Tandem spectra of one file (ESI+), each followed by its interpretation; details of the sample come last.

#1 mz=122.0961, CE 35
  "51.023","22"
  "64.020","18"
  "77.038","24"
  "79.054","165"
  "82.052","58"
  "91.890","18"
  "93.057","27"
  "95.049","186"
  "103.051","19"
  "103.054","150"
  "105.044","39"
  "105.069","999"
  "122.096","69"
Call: [M+H]+ of Phenethylamine (C8H11N); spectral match. NCCc1ccccc1. Elutes at 3.8 min.
Assigned peaks: m/z 51.023 C4H3+ (loss of C4H9N) | m/z 77.038 C6H5+ phenyl | m/z 79.054 C6H7+ (loss of C2H5N) | m/z 105.069 C8H9+ (loss of NH3) | m/z 122.096 precursor

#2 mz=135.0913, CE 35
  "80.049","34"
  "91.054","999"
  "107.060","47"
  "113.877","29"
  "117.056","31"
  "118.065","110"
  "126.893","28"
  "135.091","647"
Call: Likely formula C8H10N2 ([M+H]+, ion C8H11N2+). Elutes at 3.8 min.
Ranked candidates for C8H10N2 [M+H]+: 46% Benzeneethanimidamide, N=C(N)Cc1ccccc1 | 54% something else
Assigned peaks: m/z 91.054 C7H7+ (loss of CH4N2) | m/z 107.060 C6H7N2+ (loss of C2H4) | m/z 118.065 C8H8N+ (loss of NH3) | m/z 135.091 precursor

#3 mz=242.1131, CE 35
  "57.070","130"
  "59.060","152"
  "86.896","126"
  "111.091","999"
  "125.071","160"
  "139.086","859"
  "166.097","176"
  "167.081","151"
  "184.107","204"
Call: Likely formula C10H15N3O4 ([M+H]+, ion C10H16N3O4+). Likely class: Carboxylic acids and derivatives. Elutes at 3.8 min.
Assigned peaks: m/z 57.070 C4H9+ | m/z 59.060 C2H7N2+ | m/z 111.091 C6H11N2+ | m/z 125.071 C6H9N2O+ | m/z 139.086 C7H11N2O+ | m/z 166.097 C8H12N3O+ (loss of C2H4O3) | m/z 167.081 C8H11N2O2+ (loss of C2H5NO2) | m/z 184.107 C8H14N3O2+ (loss of C2H2O2)

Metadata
Organism or sample type: Homo sapiens
MS platform: Obitrap ID-X Tribrid
Sample metadata: clinical group: deceased body donor; material: tibial bone; method: HILIC, positive ESI, metabolomics; decomposition stage: Fresh; time: 2-10 days (fresh, pre-placement)
Title: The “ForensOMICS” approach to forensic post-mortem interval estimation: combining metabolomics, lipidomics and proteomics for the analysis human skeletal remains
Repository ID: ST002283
